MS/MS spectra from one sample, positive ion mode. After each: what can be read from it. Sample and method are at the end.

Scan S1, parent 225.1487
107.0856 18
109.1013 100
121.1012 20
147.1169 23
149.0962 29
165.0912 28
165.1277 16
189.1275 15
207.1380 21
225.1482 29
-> Level 3: related to the [M+H]+ ion of 7-methylidene-10-oxo-4-propan-2-ylundec-5-enoic acid, C=C(C=CC(CCC(=O)O)C(C)C)CCC(C)=O, with -C2H4 (-28.0313 Da). Ion C13H21O3+, neutral C13H20O3. The link is tentative. Retention time: 428 s.
Peak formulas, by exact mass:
  107.0856: C8H11+
  109.1013: C8H13+
  121.1012: C9H13+
  147.1169: C11H15+
  149.0962: C10H13O+
  165.0912: C10H13O2+
  165.1277: C11H17O+
  189.1275: C13H17O+
  207.1380: C13H19O2+
  225.1482: C13H21O3+ (precursor)

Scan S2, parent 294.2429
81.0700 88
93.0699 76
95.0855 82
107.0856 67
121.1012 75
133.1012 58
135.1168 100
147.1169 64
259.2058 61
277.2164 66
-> Ion formula C18H32NO2+; adduct and structure open. Estimated probability 0.98. Retention time: 426 s.
Peak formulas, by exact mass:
  81.0700: C6H9+
  93.0699: C7H9+
  95.0855: C7H11+
  107.0856: C8H11+
  121.1012: C9H13+
  133.1012: C10H13+
  135.1168: C10H15+
  147.1169: C11H15+
  259.2058: C18H27O+
  277.2164: C18H29O2+

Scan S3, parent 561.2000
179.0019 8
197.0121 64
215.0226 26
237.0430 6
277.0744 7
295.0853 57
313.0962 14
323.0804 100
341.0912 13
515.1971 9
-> Not annotated. Retention time: 455 s.

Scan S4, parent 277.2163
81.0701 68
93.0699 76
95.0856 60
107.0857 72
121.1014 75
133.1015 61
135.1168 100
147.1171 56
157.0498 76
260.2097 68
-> Ion formula C18H29O2+; adduct and structure open. Estimated probability 1.00. Co-elutes with S2, which gives this ion as a fragment: possibly formed in the source. Retention time: 424 s.
Peak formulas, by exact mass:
  81.0701: C6H9+
  93.0699: C7H9+
  95.0856: C7H11+
  107.0857: C8H11+
  121.1014: C9H13+
  133.1015: C10H13+
  135.1168: C10H15+
  147.1171: C11H15+

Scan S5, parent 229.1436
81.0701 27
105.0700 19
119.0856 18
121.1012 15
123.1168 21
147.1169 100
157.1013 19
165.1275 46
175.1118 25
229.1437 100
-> Tentative: FA 12:2;O2 (C12H20O4, [M+H]+). Only the carbons, unsaturation and extra oxygens of the chain are known. (fatty acid). Retention time: 417 s.
Peak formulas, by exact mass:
  81.0701: C6H9+
  105.0700: C8H9+
  119.0856: C9H11+
  121.1012: C9H13+
  123.1168: C9H15+
  147.1169: C11H15+
  157.1013: C12H13+
  165.1275: C11H17O+
  175.1118: C12H15O+
  229.1437: C12H21O4+ (precursor)

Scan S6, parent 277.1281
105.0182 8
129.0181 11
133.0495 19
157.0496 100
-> Neutral formula C12H20O7 ([M+H]+); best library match Triethyl citrate, SMILES CCOC(=O)CC(O)(CC(=O)OCC)C(=O)OCC. Compound class: Organic acids and derivatives / Carboxylic acids and derivatives. Retention time: 412 s.
Peak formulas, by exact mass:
  105.0182: C3H5O4+
  129.0181: C5H5O4+
  133.0495: C5H9O4+
  157.0496: C7H9O4+

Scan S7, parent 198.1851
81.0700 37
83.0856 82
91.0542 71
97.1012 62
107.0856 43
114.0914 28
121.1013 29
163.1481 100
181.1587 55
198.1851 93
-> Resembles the [M+H-H2O]+ spectrum of 3-hydroxylauric acid (CCCCCCCCCC(O)CC(=O)O, m/z 199.1693); the precursor differs by +HN -O. That gives C12H24NO+. Probably O replaced by NH (such as acid to amide); the site is not known. The link is tentative. Retention time: 411 s.
Peak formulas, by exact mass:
  81.0700: C6H9+
  83.0856: C6H11+
  97.1012: C7H13+
  107.0856: C8H11+
  114.0914: C6H12NO+
  121.1013: C9H13+
  163.1481: C12H19+
  181.1587: C12H21O+
  198.1851: C12H24NO+ (precursor)

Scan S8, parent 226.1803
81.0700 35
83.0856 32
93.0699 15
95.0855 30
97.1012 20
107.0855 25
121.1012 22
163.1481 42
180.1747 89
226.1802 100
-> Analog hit: Brassylic acid | O=C(O)CCCCCCCCCCCC(=O)O | [M+H-H2O]+ | delta -0.9840 | +HN -O. That gives C13H24NO2+. Likely change: O replaced by NH (such as acid to amide). Treat the relationship as a lead only. Retention time: 443 s.
Peak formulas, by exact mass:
  81.0700: C6H9+
  83.0856: C6H11+
  93.0699: C7H9+
  95.0855: C7H11+
  97.1012: C7H13+
  107.0855: C8H11+
  121.1012: C9H13+
  163.1481: C12H19+
  180.1747: C12H22N+
  226.1802: C13H24NO2+ (precursor)

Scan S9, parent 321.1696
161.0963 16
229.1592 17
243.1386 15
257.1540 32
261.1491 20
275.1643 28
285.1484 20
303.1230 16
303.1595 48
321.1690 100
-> Ion C18H25O5+, likely [M+H]+ of C18H24O5; structure open. Estimated probability 0.89. Retention time: 406 s.
Peak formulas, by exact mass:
  161.0963: C11H13O+
  229.1592: C16H21O+
  243.1386: C16H19O2+
  257.1540: C17H21O2+
  261.1491: C16H21O3+
  275.1643: C17H23O3+
  285.1484: C18H21O3+
  303.1595: C18H23O4+
  321.1690: C18H25O5+ (precursor)

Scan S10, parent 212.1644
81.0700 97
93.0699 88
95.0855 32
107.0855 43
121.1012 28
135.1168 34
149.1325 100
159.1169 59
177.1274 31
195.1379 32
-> Ion formula C12H22NO2+; adduct and structure open. Estimated probability 1.00. Retention time: 411 s.
Peak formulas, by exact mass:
  81.0700: C6H9+
  93.0699: C7H9+
  95.0855: C7H11+
  107.0855: C8H11+
  121.1012: C9H13+
  135.1168: C10H15+
  149.1325: C11H17+
  159.1169: C12H15+
  177.1274: C12H17O+
  195.1379: C12H19O2+

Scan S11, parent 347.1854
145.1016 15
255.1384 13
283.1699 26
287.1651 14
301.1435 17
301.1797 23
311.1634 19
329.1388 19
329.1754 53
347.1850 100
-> Ion formula C20H27O5+; adduct and structure open. Estimated probability 1.00. Retention time: 438 s.
Peak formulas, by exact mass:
  145.1016: C11H13+
  255.1384: C17H19O2+
  283.1699: C19H23O2+
  287.1651: C18H23O3+
  301.1435: C18H21O4+
  301.1797: C19H25O3+
  311.1634: C20H23O3+
  329.1754: C20H25O4+
  347.1850: C20H27O5+ (precursor)

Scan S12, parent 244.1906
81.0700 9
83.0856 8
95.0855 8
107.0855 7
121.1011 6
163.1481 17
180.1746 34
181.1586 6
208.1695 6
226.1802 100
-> Ion C13H26NO3+, likely [M+H]+ of C13H25NO3; structure open. Likely class: Fatty Acyls. Estimated probability 0.99. Retention time: 449 s.
Peak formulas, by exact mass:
  81.0700: C6H9+
  83.0856: C6H11+
  95.0855: C7H11+
  107.0855: C8H11+
  121.1011: C9H13+
  163.1481: C12H19+
  180.1746: C12H22N+
  181.1586: C12H21O+
  208.1695: C13H22NO+
  226.1802: C13H24NO2+
Chance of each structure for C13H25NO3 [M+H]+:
  13-amino-13-oxotridecanoic acid, NC(=O)CCCCCCCCCCCC(=O)O (in silico) (21%)
  other (79%)

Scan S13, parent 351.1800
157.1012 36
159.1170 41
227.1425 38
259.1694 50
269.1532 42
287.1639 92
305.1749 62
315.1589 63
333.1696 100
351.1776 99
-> Ion C19H27O6+, likely [M+H]+ of C19H26O6; structure open. Estimated probability 0.92. Retention time: 414 s.
Peak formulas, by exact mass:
  157.1012: C12H13+
  159.1170: C12H15+
  227.1425: C16H19O+
  259.1694: C17H23O2+
  269.1532: C18H21O2+
  287.1639: C18H23O3+
  305.1749: C18H25O4+
  315.1589: C19H23O4+
  333.1696: C19H25O5+
  351.1776: C19H27O6+ (precursor)

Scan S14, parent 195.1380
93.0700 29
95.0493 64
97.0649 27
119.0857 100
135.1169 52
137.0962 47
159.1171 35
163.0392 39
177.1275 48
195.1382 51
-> Ion formula C12H19O2+; adduct and structure open. Estimated probability 1.00. Retention time: 431 s.
Peak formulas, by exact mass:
  93.0700: C7H9+
  95.0493: C6H7O+
  97.0649: C6H9O+
  119.0857: C9H11+
  135.1169: C10H15+
  137.0962: C9H13O+
  159.1171: C12H15+
  177.1275: C12H17O+
  195.1382: C12H19O2+ (precursor)

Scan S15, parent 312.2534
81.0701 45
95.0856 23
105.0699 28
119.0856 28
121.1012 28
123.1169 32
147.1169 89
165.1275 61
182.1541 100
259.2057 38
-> Ion formula C18H34NO3+; adduct and structure open. Estimated probability 1.00. Retention time: 419 s.
Peak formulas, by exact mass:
  81.0701: C6H9+
  95.0856: C7H11+
  105.0699: C8H9+
  119.0856: C9H11+
  121.1012: C9H13+
  123.1169: C9H15+
  147.1169: C11H15+
  165.1275: C11H17O+
  182.1541: C11H20NO+
  259.2057: C18H27O+

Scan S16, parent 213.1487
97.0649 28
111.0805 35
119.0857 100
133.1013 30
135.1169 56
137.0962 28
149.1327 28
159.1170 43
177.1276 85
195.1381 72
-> Ion C12H21O3+, likely [M+H]+ of C12H20O3; structure open. Estimated probability 0.88. Retention time: 431 s.
Peak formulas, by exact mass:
  97.0649: C6H9O+
  111.0805: C7H11O+
  119.0857: C9H11+
  133.1013: C10H13+
  135.1169: C10H15+
  137.0962: C9H13O+
  149.1327: C11H17+
  159.1170: C12H15+
  177.1276: C12H17O+
  195.1381: C12H19O2+

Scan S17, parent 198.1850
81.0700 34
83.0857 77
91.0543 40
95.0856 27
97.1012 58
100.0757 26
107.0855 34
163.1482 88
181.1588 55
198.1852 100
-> Level 3: related to the [M+H-H2O]+ ion of 3-hydroxylauric acid, CCCCCCCCCC(O)CC(=O)O, with +HN -O (-0.9840 Da). That gives C12H24NO+. Most simply O replaced by NH (such as acid to amide), position undetermined. The scaffold is a hypothesis. Retention time: 445 s.
Peak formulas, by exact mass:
  81.0700: C6H9+
  83.0857: C6H11+
  95.0856: C7H11+
  97.1012: C7H13+
  100.0757: C5H10NO+
  107.0855: C8H11+
  163.1482: C12H19+
  181.1588: C12H21O+
  198.1852: C12H24NO+ (precursor)

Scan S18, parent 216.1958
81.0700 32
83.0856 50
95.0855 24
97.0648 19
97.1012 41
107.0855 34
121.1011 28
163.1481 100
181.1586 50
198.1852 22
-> Ion formula C12H26NO2+; adduct and structure open. Estimated probability 1.00. Retention time: 410 s.
Peak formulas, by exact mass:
  81.0700: C6H9+
  83.0856: C6H11+
  95.0855: C7H11+
  97.0648: C6H9O+
  97.1012: C7H13+
  107.0855: C8H11+
  121.1011: C9H13+
  163.1481: C12H19+
  181.1586: C12H21O+
  198.1852: C12H24NO+

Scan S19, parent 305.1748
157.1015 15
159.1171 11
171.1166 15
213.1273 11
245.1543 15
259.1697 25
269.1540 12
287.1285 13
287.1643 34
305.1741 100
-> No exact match. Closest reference: parthenolide, C=C1C(=O)OC2C1CCC(C)=CCCC1(C)OC21 ([M+H]+ 249.1485), shifted by +56.0262 (+C3H4O). Ion C18H25O4+, neutral C18H24O4. The link is tentative. Retention time: 458 s.
Peak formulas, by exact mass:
  157.1015: C12H13+
  159.1171: C12H15+
  171.1166: C13H15+
  213.1273: C15H17O+
  245.1543: C16H21O2+
  259.1697: C17H23O2+
  269.1540: C18H21O2+
  287.1643: C18H23O3+
  305.1741: C18H25O4+ (precursor)

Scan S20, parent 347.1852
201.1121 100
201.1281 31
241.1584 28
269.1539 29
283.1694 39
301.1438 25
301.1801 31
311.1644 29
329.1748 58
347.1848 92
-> Ion formula C20H27O5+; adduct and structure open. Estimated probability 1.00. Retention time: 408 s.
Peak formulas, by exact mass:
  201.1121: C10H17O4+
  201.1281: C14H17O+
  241.1584: C17H21O+
  269.1539: C18H21O2+
  283.1694: C19H23O2+
  301.1438: C18H21O4+
  301.1801: C19H25O3+
  311.1644: C20H23O3+
  329.1748: C20H25O4+
  347.1848: C20H27O5+ (precursor)

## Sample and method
Source given for the study: environmental samples
Acquired on: Q Exactive
Sample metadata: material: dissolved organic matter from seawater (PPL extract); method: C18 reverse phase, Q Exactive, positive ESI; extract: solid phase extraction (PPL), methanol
Title: Lab ETNP 2017 and 2018
